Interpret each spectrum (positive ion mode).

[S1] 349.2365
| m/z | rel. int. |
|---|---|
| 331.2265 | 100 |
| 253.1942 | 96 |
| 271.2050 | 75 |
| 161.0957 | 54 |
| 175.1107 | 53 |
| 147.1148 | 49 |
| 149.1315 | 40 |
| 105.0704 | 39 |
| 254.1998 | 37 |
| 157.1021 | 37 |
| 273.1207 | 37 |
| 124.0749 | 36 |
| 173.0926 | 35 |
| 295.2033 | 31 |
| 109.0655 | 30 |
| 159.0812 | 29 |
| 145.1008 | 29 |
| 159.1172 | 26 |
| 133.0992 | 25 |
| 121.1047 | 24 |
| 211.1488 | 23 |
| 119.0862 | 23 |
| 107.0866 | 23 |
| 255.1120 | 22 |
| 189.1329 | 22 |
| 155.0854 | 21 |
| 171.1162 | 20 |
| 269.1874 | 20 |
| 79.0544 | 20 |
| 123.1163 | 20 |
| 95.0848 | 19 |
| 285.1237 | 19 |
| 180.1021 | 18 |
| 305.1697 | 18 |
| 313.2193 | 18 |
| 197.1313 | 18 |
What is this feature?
Composition C21H33O4+; not identified further. Class: Steroids and steroid derivatives. (p = 1.00). It comes off at 277 s.
Peaks:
- m/z 331.2265 C21H31O3+ (H2O lost)
- m/z 313.2193 C21H29O2+ (2 H2O lost)
- m/z 295.2033 C21H27O+ (3 H2O lost)
- m/z 271.2050 C19H27O+ (C2H6O3 lost)
- m/z 269.1874 C19H25O+ (C2H8O3 lost)
- m/z 253.1942 C19H25+ (C2H8O4 lost)
- m/z 175.1107 C12H15O+ (C9H18O3 lost)
- m/z 171.1162 C13H15+ (C8H18O4 lost)
- m/z 161.0957 C11H13O+ (C10H20O3 lost)
- m/z 159.1172 C12H15+ (C9H18O4 lost)
- m/z 159.0812 C11H11O+ (C10H22O3 lost)
- m/z 157.1021 C12H13+ (C9H20O4 lost)
- m/z 155.0854 C12H11+ (C9H22O4 lost)
- m/z 149.1315 C11H17+
- m/z 147.1148 C11H15+
- m/z 145.1008 C11H13+
- m/z 133.0992 C10H13+
- m/z 123.1163 C9H15+
- m/z 119.0862 C9H11+
- m/z 109.0655 C7H9O+
- m/z 107.0866 C8H11+
- m/z 105.0704 C8H9+
- m/z 95.0848 C7H11+
- m/z 79.0544 C6H7+

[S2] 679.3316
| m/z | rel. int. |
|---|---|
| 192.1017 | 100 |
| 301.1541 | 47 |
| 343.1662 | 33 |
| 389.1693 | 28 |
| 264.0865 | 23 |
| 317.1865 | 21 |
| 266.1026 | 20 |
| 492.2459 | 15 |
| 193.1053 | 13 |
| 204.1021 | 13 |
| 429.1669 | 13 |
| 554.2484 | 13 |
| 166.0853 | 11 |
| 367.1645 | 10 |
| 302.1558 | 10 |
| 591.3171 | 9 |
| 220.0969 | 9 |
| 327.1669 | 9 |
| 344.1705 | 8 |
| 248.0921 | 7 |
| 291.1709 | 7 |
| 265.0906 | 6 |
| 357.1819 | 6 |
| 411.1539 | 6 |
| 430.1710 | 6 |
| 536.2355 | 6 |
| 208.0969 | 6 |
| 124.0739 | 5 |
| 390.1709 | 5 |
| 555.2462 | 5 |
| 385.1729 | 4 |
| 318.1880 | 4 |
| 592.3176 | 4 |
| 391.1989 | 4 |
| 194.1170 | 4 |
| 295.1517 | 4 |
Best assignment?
Not annotated. It comes off at 285 s.

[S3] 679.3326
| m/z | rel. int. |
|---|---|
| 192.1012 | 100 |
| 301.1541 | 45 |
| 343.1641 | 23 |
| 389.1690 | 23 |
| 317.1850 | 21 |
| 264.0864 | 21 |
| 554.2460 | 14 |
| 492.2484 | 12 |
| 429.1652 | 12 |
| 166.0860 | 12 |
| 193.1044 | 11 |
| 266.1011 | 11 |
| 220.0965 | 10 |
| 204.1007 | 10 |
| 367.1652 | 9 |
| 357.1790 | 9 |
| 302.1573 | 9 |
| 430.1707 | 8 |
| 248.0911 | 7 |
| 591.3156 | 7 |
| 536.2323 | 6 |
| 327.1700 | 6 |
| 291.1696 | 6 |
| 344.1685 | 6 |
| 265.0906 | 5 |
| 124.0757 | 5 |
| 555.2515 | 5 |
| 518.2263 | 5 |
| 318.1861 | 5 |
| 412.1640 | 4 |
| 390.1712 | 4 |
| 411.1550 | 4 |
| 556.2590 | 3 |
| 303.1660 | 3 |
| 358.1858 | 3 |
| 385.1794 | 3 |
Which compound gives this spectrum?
Unassigned. It comes off at 286 s.

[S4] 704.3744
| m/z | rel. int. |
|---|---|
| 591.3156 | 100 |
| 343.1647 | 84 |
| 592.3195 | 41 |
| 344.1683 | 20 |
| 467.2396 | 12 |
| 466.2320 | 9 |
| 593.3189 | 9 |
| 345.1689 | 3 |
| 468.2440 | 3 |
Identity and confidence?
Not annotated. It comes off at 291 s.

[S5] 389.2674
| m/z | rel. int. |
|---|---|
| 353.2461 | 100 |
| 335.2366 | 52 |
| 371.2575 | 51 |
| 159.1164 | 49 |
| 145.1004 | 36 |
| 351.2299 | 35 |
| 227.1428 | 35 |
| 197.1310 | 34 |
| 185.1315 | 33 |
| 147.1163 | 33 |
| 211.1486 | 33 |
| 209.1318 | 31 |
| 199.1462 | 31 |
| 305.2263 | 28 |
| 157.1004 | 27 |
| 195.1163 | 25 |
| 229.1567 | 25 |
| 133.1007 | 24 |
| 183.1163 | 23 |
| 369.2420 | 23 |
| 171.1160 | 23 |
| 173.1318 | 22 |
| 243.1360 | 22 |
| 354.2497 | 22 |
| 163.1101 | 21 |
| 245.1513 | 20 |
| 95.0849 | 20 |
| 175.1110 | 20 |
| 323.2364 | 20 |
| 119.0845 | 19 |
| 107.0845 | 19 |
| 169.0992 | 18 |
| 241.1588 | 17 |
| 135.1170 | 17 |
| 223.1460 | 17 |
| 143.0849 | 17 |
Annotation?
Composition C24H37O4+; not identified further. Class: Steroids and steroid derivatives. (p = 1.00). It comes off at 293 s.
Peaks:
- m/z 371.2575 C24H35O3+ (H2O lost)
- m/z 353.2461 C24H33O2+ (2 H2O lost)
- m/z 335.2366 C24H31O+ (3 H2O lost)
- m/z 323.2364 C23H31O+ (CH6O3 lost)
- m/z 305.2263 C23H29+ (CH8O4 lost)
- m/z 245.1513 C16H21O2+ (C8H16O2 lost)
- m/z 243.1360 C16H19O2+ (C8H18O2 lost)
- m/z 241.1588 C17H21O+ (C7H16O3 lost)
- m/z 229.1567 C16H21O+ (C8H16O3 lost)
- m/z 227.1428 C16H19O+ (C8H18O3 lost)
- m/z 211.1486 C16H19+ (C8H18O4 lost)
- m/z 209.1318 C16H17+ (C8H20O4 lost)
- m/z 199.1462 C15H19+ (C9H18O4 lost)
- m/z 197.1310 C15H17+ (C9H20O4 lost)
- m/z 195.1163 C15H15+ (C9H22O4 lost)
- m/z 185.1315 C14H17+
- m/z 183.1163 C14H15+
- m/z 175.1110 C12H15O+
- m/z 173.1318 C13H17+
- m/z 171.1160 C13H15+
- m/z 169.0992 C13H13+
- m/z 163.1101 C11H15O+
- m/z 159.1164 C12H15+
- m/z 157.1004 C12H13+
- m/z 147.1163 C11H15+
- m/z 145.1004 C11H13+
- m/z 143.0849 C11H11+
- m/z 135.1170 C10H15+
- m/z 133.1007 C10H13+
- m/z 119.0845 C9H11+
- m/z 107.0845 C8H11+
- m/z 95.0849 C7H11+

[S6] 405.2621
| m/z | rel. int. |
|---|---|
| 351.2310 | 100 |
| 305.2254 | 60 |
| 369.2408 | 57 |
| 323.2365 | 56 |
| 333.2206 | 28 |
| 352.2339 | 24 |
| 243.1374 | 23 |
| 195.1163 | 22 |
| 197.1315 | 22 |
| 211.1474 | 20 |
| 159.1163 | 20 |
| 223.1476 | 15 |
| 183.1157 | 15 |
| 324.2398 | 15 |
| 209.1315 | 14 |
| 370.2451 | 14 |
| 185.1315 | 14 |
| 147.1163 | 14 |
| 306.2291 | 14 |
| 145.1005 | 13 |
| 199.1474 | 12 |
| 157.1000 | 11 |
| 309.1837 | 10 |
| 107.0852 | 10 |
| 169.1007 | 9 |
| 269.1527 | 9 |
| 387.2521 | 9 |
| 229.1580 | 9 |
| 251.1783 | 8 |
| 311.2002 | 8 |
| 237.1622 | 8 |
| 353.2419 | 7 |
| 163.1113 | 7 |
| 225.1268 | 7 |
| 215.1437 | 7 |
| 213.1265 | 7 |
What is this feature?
[M+H]+, C24H36O5, CC(CCC(=O)O)C1CCC2C3C(=O)CC4CC(O)CCC4(C)C3CC(=O)C12C, 3a-7,12-diketo-cholanic-acid [level 2]. (Lipids and lipid-like molecules > Steroids and steroid derivatives). It comes off at 294 s.
Peaks:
- m/z 387.2521 C24H35O4+ (H2O lost)
- m/z 369.2408 C24H33O3+ (2 H2O lost)
- m/z 351.2310 C24H31O2+ (3 H2O lost)
- m/z 333.2206 C24H29O+ (H8O4 lost)
- m/z 323.2365 C23H31O+ (CH6O4 lost)
- m/z 311.2002 C21H27O2+ (C3H10O3 lost)
- m/z 309.1837 C21H25O2+ (C3H12O3 lost)
- m/z 305.2254 C23H29+ (CH8O5 lost)
- m/z 243.1374 C16H19O2+ (C8H18O3 lost)
- m/z 229.1580 C16H21O+ (C8H16O4 lost)
- m/z 215.1437 C15H19O+ (C9H18O4 lost)
- m/z 213.1265 C15H17O+ (C9H20O4 lost)
- m/z 211.1474 C16H19+ (C8H18O5 lost)
- m/z 209.1315 C16H17+ (C8H20O5 lost)
- m/z 199.1474 C15H19+
- m/z 197.1315 C15H17+
- m/z 195.1163 C15H15+
- m/z 185.1315 C14H17+
- m/z 183.1157 C14H15+
- m/z 169.1007 C13H13+
- m/z 163.1113 C11H15O+
- m/z 159.1163 C12H15+
- m/z 157.1000 C12H13+
- m/z 147.1163 C11H15+
- m/z 145.1005 C11H13+
- m/z 107.0852 C8H11+

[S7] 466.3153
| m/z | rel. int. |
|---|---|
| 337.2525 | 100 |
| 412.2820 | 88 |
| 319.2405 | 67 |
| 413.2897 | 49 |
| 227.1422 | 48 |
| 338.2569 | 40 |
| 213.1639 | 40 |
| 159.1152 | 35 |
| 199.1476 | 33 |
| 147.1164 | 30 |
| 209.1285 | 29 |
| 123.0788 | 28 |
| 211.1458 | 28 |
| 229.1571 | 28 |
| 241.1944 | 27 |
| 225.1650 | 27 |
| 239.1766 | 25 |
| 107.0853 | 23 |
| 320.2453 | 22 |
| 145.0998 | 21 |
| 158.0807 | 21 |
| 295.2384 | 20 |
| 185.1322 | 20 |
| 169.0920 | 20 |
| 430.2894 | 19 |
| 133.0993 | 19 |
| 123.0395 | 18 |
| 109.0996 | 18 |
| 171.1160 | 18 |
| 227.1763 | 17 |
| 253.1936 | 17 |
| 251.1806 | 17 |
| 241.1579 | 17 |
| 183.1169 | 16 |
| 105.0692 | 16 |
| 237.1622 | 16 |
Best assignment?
[M+H]+ of C26H43NO6. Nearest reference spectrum glycocholic acid, CC(CCC(=O)NCC(=O)O)C1CCC2C3C(O)CC4CC(O)CCC4(C)C3CC(O)C12C; the fit is partial, so an isomer is as likely. (Lipids and lipid-like molecules > Steroids and steroid derivatives). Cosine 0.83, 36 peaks. It comes off at 298 s.
Peaks:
- m/z 413.2897 C23H41O6+ (C3H3N lost)
- m/z 412.2820 C26H38NO3+ (3 H2O lost)
- m/z 337.2525 C24H33O+ (C2H11NO5 lost)
- m/z 319.2405 C24H31+ (C2H13NO6 lost)
- m/z 241.1944 C18H25+
- m/z 239.1766 C18H23+
- m/z 237.1622 C18H21+
- m/z 229.1571 C16H21O+
- m/z 227.1422 C16H19O+
- m/z 225.1650 C17H21+
- m/z 213.1639 C16H21+
- m/z 211.1458 C16H19+
- m/z 199.1476 C15H19+
- m/z 185.1322 C14H17+
- m/z 183.1169 C14H15+
- m/z 171.1160 C13H15+
- m/z 159.1152 C12H15+
- m/z 158.0807 C7H12NO3+
- m/z 147.1164 C11H15+
- m/z 145.0998 C11H13+
- m/z 133.0993 C10H13+
- m/z 109.0996 C8H13+
- m/z 107.0853 C8H11+
- m/z 105.0692 C8H9+

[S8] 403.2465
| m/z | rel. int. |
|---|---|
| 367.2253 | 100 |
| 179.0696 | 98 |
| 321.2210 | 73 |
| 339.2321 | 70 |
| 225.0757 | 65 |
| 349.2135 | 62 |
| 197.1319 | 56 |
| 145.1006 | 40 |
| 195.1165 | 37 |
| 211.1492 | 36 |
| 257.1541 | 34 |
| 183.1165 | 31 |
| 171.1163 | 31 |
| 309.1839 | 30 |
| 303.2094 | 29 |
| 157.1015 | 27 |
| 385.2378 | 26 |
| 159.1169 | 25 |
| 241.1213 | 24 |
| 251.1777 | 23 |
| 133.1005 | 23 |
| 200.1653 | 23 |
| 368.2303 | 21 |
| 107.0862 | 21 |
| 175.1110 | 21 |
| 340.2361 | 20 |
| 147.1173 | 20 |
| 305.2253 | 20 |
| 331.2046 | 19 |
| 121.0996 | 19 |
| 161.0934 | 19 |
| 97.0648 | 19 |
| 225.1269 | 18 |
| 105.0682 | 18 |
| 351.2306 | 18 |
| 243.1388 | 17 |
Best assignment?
Level 3: C24H34O5 | [M+H]+ | Dehydrocholic acid or isomer | CC(CCC(=O)O)C1CCC2C3C(=O)CC4CC(=O)CCC4(C)C3CC(=O)C12C. Compound class: Lipids and lipid-like molecules > Steroids and steroid derivatives. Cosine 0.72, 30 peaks. It comes off at 300 s.
Peaks:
- m/z 385.2378 C24H33O4+ (H2O lost)
- m/z 367.2253 C24H31O3+ (2 H2O lost)
- m/z 349.2135 C24H29O2+ (3 H2O lost)
- m/z 339.2321 C23H31O2+ (CH2O2 + H2O lost)
- m/z 331.2046 C24H27O+ (H8O4 lost)
- m/z 321.2210 C23H29O+ (CH6O4 lost)
- m/z 309.1839 C21H25O2+ (C3H10O3 lost)
- m/z 303.2094 C23H27+ (CH8O5 lost)
- m/z 257.1541 C17H21O2+ (C7H14O3 lost)
- m/z 243.1388 C16H19O2+ (C8H16O3 lost)
- m/z 241.1213 C16H17O2+ (C8H18O3 lost)
- m/z 225.1269 C16H17O+ (C8H18O4 lost)
- m/z 211.1492 C16H19+ (C8H16O5 lost)
- m/z 197.1319 C15H17+
- m/z 195.1165 C15H15+
- m/z 183.1165 C14H15+
- m/z 175.1110 C12H15O+
- m/z 171.1163 C13H15+
- m/z 159.1169 C12H15+
- m/z 157.1015 C12H13+
- m/z 147.1173 C11H15+
- m/z 145.1006 C11H13+
- m/z 133.1005 C10H13+
- m/z 107.0862 C8H11+
- m/z 105.0682 C8H9+

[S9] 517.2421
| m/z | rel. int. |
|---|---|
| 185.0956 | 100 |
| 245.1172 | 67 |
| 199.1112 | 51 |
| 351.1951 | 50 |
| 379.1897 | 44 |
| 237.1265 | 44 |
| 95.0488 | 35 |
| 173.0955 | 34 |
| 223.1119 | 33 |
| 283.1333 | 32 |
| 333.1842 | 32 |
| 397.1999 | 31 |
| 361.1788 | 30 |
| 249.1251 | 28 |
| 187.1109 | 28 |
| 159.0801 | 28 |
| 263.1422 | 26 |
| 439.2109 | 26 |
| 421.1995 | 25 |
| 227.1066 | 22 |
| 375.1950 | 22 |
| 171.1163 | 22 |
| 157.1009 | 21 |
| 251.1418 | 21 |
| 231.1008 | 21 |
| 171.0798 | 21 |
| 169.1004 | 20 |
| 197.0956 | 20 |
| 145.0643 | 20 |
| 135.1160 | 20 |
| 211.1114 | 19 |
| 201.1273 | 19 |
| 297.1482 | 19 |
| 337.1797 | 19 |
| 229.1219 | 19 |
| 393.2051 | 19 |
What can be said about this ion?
C28H37O9+; most likely C28H36O9 as [M+H]+. No structure assigned. (p = 0.96). It comes off at 301 s.
Peaks:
- m/z 439.2109 C26H31O6+ (C2H6O3 lost)
- m/z 421.1995 C26H29O5+ (C2H8O4 lost)
- m/z 397.1999 C24H29O5+ (C4H8O4 lost)
- m/z 393.2051 C25H29O4+ (C3H8O5 lost)
- m/z 379.1897 C24H27O4+ (C4H10O5 lost)
- m/z 375.1950 C25H27O3+ (C3H10O6 lost)
- m/z 351.1951 C23H27O3+ (C5H10O6 lost)
- m/z 337.1797 C22H25O3+ (C6H12O6 lost)
- m/z 333.1842 C23H25O2+ (C5H12O7 lost)
- m/z 297.1482 C19H21O3+
- m/z 283.1333 C18H19O3+
- m/z 263.1422 C19H19O+
- m/z 251.1418 C18H19O+
- m/z 249.1251 C18H17O+
- m/z 245.1172 C15H17O3+
- m/z 237.1265 C17H17O+
- m/z 231.1008 C14H15O3+
- m/z 229.1219 C15H17O2+
- m/z 227.1066 C15H15O2+
- m/z 223.1119 C16H15O+
- m/z 211.1114 C15H15O+
- m/z 201.1273 C14H17O+
- m/z 199.1112 C14H15O+
- m/z 197.0956 C14H13O+
- m/z 187.1109 C13H15O+
- m/z 185.0956 C13H13O+
- m/z 173.0955 C12H13O+
- m/z 171.1163 C13H15+
- m/z 171.0798 C12H11O+
- m/z 169.1004 C13H13+
- m/z 159.0801 C11H11O+
- m/z 157.1009 C12H13+
- m/z 145.0643 C10H9O+
- m/z 135.1160 C10H15+
- m/z 95.0488 C6H7O+

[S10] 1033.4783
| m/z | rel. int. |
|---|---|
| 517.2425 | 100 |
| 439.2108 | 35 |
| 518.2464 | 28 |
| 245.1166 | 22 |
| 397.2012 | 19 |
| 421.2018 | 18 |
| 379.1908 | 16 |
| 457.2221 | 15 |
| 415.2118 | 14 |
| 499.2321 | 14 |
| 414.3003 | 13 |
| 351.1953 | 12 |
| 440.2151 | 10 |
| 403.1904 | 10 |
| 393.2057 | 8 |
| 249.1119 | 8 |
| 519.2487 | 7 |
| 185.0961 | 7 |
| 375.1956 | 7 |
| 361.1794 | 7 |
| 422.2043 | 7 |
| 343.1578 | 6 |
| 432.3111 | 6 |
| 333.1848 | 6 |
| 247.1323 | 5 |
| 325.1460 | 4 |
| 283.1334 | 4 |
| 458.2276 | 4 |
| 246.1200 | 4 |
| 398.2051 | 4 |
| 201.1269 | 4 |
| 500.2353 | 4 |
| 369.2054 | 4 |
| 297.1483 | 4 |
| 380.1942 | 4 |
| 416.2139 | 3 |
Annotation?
Composition C56H73O18+; not identified further. (p = 0.97). It comes off at 303 s.
Peaks:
- m/z 439.2108 C26H31O6+
- m/z 415.2118 C24H31O6+
- m/z 403.1904 C26H27O4+
- m/z 397.2012 C24H29O5+
- m/z 393.2057 C25H29O4+
- m/z 379.1908 C24H27O4+
- m/z 375.1956 C25H27O3+
- m/z 361.1794 C24H25O3+
- m/z 351.1953 C23H27O3+
- m/z 343.1578 C13H27O10+
- m/z 333.1848 C23H25O2+
- m/z 283.1334 C18H19O3+
- m/z 249.1119 C14H17O4+
- m/z 247.1323 C15H19O3+
- m/z 245.1166 C15H17O3+
- m/z 185.0961 C13H13O+

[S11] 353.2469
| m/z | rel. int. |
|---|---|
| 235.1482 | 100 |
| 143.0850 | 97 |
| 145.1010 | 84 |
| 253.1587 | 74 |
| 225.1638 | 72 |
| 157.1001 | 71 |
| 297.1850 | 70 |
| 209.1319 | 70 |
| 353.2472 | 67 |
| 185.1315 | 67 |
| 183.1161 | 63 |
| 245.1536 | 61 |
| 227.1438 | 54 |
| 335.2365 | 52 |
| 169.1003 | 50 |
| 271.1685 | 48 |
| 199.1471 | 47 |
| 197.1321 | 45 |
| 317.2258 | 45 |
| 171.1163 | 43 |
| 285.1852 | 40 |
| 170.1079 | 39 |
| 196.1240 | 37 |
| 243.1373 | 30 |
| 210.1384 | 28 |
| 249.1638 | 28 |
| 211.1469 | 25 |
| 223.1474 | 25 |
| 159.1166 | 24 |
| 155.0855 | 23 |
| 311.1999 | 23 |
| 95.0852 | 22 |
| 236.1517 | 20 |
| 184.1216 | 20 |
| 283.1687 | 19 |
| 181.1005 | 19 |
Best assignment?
Composition C24H33O2+; not identified further. Class: Steroids and steroid derivatives. (p = 1.00). It comes off at 303 s.
Peaks:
- m/z 353.2472 precursor
- m/z 335.2365 C24H31O+ (H2O lost)
- m/z 317.2258 C24H29+ (2 H2O lost)
- m/z 311.1999 C21H27O2+ (C3H6 lost)
- m/z 297.1850 C20H25O2+ (C4H8 lost)
- m/z 285.1852 C19H25O2+ (C5H8 lost)
- m/z 283.1687 C19H23O2+ (C5H10 lost)
- m/z 271.1685 C18H23O2+ (C6H10 lost)
- m/z 253.1587 C18H21O+ (C6H12O lost)
- m/z 249.1638 C19H21+ (C5H12O2 lost)
- m/z 245.1536 C16H21O2+ (C8H12 lost)
- m/z 243.1373 C16H19O2+ (C8H14 lost)
- m/z 235.1482 C18H19+ (C6H14O2 lost)
- m/z 227.1438 C16H19O+ (C8H14O lost)
- m/z 225.1638 C17H21+ (C7H12O2 lost)
- m/z 223.1474 C17H19+ (C7H14O2 lost)
- m/z 211.1469 C16H19+ (C8H14O2 lost)
- m/z 209.1319 C16H17+ (C8H16O2 lost)
- m/z 199.1471 C15H19+ (C9H14O2 lost)
- m/z 197.1321 C15H17+ (C9H16O2 lost)
- m/z 185.1315 C14H17+ (C10H16O2 lost)
- m/z 183.1161 C14H15+ (C10H18O2 lost)
- m/z 181.1005 C14H13+ (C10H20O2 lost)
- m/z 171.1163 C13H15+ (C11H18O2 lost)
- m/z 169.1003 C13H13+ (C11H20O2 lost)
- m/z 159.1166 C12H15+ (C12H18O2 lost)
- m/z 157.1001 C12H13+ (C12H20O2 lost)
- m/z 155.0855 C12H11+ (C12H22O2 lost)
- m/z 145.1010 C11H13+
- m/z 143.0850 C11H11+
- m/z 95.0852 C7H11+

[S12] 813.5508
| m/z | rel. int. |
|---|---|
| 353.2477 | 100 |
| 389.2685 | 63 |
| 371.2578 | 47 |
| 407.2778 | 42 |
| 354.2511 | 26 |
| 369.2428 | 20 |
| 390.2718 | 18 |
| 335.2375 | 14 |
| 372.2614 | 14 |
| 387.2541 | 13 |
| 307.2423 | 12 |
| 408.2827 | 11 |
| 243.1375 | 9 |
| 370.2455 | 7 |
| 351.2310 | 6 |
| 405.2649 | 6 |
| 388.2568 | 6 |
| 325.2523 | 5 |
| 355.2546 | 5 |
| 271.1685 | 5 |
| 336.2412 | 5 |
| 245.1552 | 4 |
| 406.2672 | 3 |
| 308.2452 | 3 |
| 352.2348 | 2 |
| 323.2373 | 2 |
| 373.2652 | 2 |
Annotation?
Composition C48H77O10+; not identified further. Class: Steroids and steroid derivatives. (p = 1.00). It comes off at 305 s.
Peaks:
- m/z 407.2778 C24H39O5+
- m/z 405.2649 C24H37O5+
- m/z 389.2685 C24H37O4+
- m/z 387.2541 C24H35O4+
- m/z 371.2578 C24H35O3+
- m/z 369.2428 C24H33O3+
- m/z 353.2477 C24H33O2+
- m/z 351.2310 C24H31O2+
- m/z 335.2375 C24H31O+
- m/z 325.2523 C23H33O+
- m/z 307.2423 C23H31+
- m/z 271.1685 C18H23O2+
- m/z 243.1375 C16H19O2+

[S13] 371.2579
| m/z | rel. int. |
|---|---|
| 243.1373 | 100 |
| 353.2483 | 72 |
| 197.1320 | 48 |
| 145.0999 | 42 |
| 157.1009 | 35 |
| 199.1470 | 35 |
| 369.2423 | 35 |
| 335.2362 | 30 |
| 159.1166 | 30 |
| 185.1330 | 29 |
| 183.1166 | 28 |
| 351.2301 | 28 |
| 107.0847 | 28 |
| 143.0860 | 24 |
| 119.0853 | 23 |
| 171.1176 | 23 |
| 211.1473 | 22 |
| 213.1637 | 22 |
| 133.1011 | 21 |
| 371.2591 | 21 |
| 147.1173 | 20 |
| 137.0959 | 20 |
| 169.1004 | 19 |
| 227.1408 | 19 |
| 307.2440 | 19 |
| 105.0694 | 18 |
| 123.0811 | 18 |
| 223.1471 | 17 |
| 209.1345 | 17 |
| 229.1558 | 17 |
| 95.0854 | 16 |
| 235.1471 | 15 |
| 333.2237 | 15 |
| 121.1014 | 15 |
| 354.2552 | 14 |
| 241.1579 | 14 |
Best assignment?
Composition C24H35O3+; not identified further. Class: Steroids and steroid derivatives. May be an in-source fragment. (p = 1.00). It comes off at 305 s.
Peaks:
- m/z 371.2591 precursor
- m/z 353.2483 C24H33O2+ (H2O lost)
- m/z 335.2362 C24H31O+ (2 H2O lost)
- m/z 307.2440 C23H31+ (CH2O2 + H2O lost)
- m/z 243.1373 C16H19O2+ (C8H16O lost)
- m/z 241.1579 C17H21O+ (C7H14O2 lost)
- m/z 229.1558 C16H21O+ (C8H14O2 lost)
- m/z 227.1408 C16H19O+ (C8H16O2 lost)
- m/z 223.1471 C17H19+ (C7H16O3 lost)
- m/z 213.1637 C16H21+ (C8H14O3 lost)
- m/z 211.1473 C16H19+ (C8H16O3 lost)
- m/z 209.1345 C16H17+ (C8H18O3 lost)
- m/z 199.1470 C15H19+ (C9H16O3 lost)
- m/z 197.1320 C15H17+ (C9H18O3 lost)
- m/z 185.1330 C14H17+ (C10H18O3 lost)
- m/z 183.1166 C14H15+ (C10H20O3 lost)
- m/z 171.1176 C13H15+
- m/z 169.1004 C13H13+
- m/z 159.1166 C12H15+
- m/z 157.1009 C12H13+
- m/z 147.1173 C11H15+
- m/z 145.0999 C11H13+
- m/z 143.0860 C11H11+
- m/z 137.0959 C9H13O+
- m/z 133.1011 C10H13+
- m/z 119.0853 C9H11+
- m/z 107.0847 C8H11+
- m/z 105.0694 C8H9+
- m/z 95.0854 C7H11+

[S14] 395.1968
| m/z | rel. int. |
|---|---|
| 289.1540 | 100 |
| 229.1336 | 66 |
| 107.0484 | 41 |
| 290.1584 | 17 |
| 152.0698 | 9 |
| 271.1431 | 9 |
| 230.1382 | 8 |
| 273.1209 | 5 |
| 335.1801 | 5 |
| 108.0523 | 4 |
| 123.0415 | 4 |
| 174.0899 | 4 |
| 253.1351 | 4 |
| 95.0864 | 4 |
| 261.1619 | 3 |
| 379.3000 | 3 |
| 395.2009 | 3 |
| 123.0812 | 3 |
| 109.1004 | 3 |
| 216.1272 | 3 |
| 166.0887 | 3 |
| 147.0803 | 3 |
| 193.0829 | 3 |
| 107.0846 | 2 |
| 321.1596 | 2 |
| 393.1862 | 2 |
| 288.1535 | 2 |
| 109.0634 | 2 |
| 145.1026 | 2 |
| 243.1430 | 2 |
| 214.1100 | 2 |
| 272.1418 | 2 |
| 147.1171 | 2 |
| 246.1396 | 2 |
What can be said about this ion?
C23H27N2O4+; most likely C23H26N2O4 as [M+H]+. No structure assigned. (p = 0.95). It comes off at 307 s.
Peaks:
- m/z 289.1540 C16H21N2O3+ (C7H6O lost)
- m/z 273.1209 C15H17N2O3+ (C8H10O lost)
- m/z 271.1431 C16H19N2O2+ (C7H8O2 lost)
- m/z 229.1336 C14H17N2O+ (C9H10O3 lost)
- m/z 152.0698 C8H10NO2+
- m/z 107.0484 C7H7O+

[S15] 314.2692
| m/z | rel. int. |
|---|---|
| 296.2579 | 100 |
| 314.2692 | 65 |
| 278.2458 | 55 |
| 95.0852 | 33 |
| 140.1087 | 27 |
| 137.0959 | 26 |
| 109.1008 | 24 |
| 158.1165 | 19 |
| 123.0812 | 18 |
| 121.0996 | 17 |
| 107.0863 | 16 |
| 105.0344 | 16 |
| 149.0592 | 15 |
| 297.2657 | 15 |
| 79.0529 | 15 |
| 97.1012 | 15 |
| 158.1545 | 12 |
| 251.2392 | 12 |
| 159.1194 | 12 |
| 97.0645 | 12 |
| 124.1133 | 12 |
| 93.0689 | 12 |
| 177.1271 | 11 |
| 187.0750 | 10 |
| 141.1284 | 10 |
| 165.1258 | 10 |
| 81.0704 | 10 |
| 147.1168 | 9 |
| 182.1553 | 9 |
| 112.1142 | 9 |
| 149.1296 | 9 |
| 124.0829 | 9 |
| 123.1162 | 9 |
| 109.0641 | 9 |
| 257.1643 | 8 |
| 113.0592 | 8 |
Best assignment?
Composition C18H36NO3+; not identified further. (p = 0.92). It comes off at 310 s.
Peaks:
- m/z 314.2692 precursor
- m/z 296.2579 C18H34NO2+ (H2O lost)
- m/z 278.2458 C18H32NO+ (2 H2O lost)
- m/z 251.2392 C17H31O+ (CH5NO2 lost)
- m/z 182.1553 C11H20NO+ (C7H16O2 lost)
- m/z 165.1258 C11H17O+ (C7H19NO2 lost)
- m/z 158.1545 C9H20NO+ (C9H16O2 lost)
- m/z 158.1165 C8H16NO2+ (C10H20O lost)
- m/z 147.1168 C11H15+ (C7H21NO3 lost)
- m/z 141.1284 C9H17O+ (C9H19NO2 lost)
- m/z 140.1087 C8H14NO+ (C10H22O2 lost)
- m/z 137.0959 C9H13O+ (C9H23NO2 lost)
- m/z 124.1133 C8H14N+ (C10H22O3 lost)
- m/z 123.1162 C9H15+ (C9H21NO3 lost)
- m/z 113.0592 C6H9O2+
- m/z 109.1008 C8H13+
- m/z 109.0641 C7H9O+
- m/z 107.0863 C8H11+
- m/z 105.0344 C7H5O+
- m/z 97.1012 C7H13+
- m/z 97.0645 C6H9O+
- m/z 95.0852 C7H11+
- m/z 93.0689 C7H9+
- m/z 81.0704 C6H9+
- m/z 79.0529 C6H7+

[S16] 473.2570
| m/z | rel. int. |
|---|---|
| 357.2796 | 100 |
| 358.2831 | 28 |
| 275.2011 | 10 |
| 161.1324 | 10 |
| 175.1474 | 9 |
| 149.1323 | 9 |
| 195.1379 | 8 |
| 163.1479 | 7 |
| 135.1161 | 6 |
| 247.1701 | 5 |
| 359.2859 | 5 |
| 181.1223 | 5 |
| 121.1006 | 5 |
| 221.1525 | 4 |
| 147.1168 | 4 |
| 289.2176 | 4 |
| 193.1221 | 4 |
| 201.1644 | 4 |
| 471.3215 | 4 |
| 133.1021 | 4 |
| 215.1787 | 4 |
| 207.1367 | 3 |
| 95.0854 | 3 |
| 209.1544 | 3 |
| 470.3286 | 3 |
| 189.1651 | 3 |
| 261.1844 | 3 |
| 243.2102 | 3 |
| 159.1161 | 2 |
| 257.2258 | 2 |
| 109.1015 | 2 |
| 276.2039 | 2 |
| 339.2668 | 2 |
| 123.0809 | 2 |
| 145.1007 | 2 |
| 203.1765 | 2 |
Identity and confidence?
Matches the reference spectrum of Ursodeoxycholic acid 3-sulfate. Formula C24H40O7S, ion [M+H]+, structure CC(CCC(=O)O)C1CCC2C3C(O)CC4CC(OS(=O)(=O)O)CCC4(C)C3CCC12C. Class: Lipids and lipid-like molecules / Steroids and steroid derivatives. It comes off at 312 s.
Peaks:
- m/z 357.2796 C21H41O2S+ (C3O5 lost)
- m/z 261.1844 C17H25O2+
- m/z 257.2258 C19H29+
- m/z 243.2102 C18H27+
- m/z 221.1525 C14H21O2+
- m/z 215.1787 C16H23+
- m/z 209.1544 C13H21O2+
- m/z 207.1367 C13H19O2+
- m/z 201.1644 C15H21+
- m/z 195.1379 C12H19O2+
- m/z 193.1221 C12H17O2+
- m/z 181.1223 C11H17O2+
- m/z 175.1474 C13H19+
- m/z 163.1479 C12H19+
- m/z 161.1324 C12H17+
- m/z 159.1161 C12H15+
- m/z 149.1323 C11H17+
- m/z 147.1168 C11H15+
- m/z 135.1161 C10H15+
- m/z 133.1021 C10H13+
- m/z 109.1015 C8H13+
- m/z 95.0854 C7H11+

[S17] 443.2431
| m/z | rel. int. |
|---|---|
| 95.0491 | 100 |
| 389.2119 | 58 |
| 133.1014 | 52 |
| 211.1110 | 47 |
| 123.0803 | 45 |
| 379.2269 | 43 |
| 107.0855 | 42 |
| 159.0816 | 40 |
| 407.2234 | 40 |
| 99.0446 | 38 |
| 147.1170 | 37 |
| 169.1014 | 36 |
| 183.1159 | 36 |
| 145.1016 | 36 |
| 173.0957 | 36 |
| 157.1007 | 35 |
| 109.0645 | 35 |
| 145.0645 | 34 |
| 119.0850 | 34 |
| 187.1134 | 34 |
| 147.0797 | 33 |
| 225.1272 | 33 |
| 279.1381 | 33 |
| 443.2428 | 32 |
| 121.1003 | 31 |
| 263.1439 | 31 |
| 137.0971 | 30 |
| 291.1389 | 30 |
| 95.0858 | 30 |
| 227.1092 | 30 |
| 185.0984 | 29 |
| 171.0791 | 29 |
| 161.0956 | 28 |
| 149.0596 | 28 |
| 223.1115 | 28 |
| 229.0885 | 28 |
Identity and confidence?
Composition C26H35O6+; not identified further. (p = 1.00). It comes off at 315 s.
Ranked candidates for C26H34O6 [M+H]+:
- 0.18 CC12C(=O)CC3C(C)(C1=CCC2c1ccoc1)C(O)C1OCC2(C)C(O)CC(O)C3(C)C12
- 0.03 CC12CCC3C(C)(C(=O)CC4C(C)(C)C(O)CC(O)C34C)C1=CC(=O)OC2c1ccoc1 (in silico)
- 0.79 none of these
Peaks:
- m/z 443.2428 precursor
- m/z 407.2234 C26H31O4+ (2 H2O lost)
- m/z 389.2119 C26H29O3+ (3 H2O lost)
- m/z 379.2269 C25H31O3+ (CH2O2 + H2O lost)
- m/z 279.1381 C19H19O2+ (C7H16O4 lost)
- m/z 263.1439 C19H19O+ (C7H16O5 lost)
- m/z 225.1272 C16H17O+
- m/z 223.1115 C16H15O+
- m/z 211.1110 C15H15O+
- m/z 187.1134 C13H15O+
- m/z 183.1159 C14H15+
- m/z 173.0957 C12H13O+
- m/z 171.0791 C12H11O+
- m/z 169.1014 C13H13+
- m/z 161.0956 C11H13O+
- m/z 159.0816 C11H11O+
- m/z 157.1007 C12H13+
- m/z 149.0596 C9H9O2+
- m/z 147.1170 C11H15+
- m/z 147.0797 C10H11O+
- m/z 145.1016 C11H13+
- m/z 145.0645 C10H9O+
- m/z 137.0971 C9H13O+
- m/z 133.1014 C10H13+
- m/z 119.0850 C9H11+
- m/z 109.0645 C7H9O+
- m/z 107.0855 C8H11+
- m/z 99.0446 C5H7O2+
- m/z 95.0858 C7H11+
- m/z 95.0491 C6H7O+

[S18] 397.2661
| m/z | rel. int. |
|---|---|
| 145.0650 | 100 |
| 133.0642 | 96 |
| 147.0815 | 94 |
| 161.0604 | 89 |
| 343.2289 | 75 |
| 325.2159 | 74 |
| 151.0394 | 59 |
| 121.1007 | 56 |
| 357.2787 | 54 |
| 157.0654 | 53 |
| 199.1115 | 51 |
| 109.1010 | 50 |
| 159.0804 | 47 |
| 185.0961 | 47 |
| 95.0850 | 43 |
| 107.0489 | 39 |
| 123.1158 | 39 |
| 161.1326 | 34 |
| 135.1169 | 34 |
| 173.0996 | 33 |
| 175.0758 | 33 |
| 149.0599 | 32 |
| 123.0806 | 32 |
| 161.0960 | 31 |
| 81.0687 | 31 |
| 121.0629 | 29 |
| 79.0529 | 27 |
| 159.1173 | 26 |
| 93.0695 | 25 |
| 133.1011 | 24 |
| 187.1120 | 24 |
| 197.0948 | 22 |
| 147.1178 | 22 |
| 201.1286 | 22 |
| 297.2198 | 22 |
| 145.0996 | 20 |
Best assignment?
Not annotated. It comes off at 316 s.

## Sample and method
Source: Homo sapiens
Instrument: maXis
Material: feces (swab extract)
Extract: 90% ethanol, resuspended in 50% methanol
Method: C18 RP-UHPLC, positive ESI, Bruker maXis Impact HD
Study: feeding study
MassIVE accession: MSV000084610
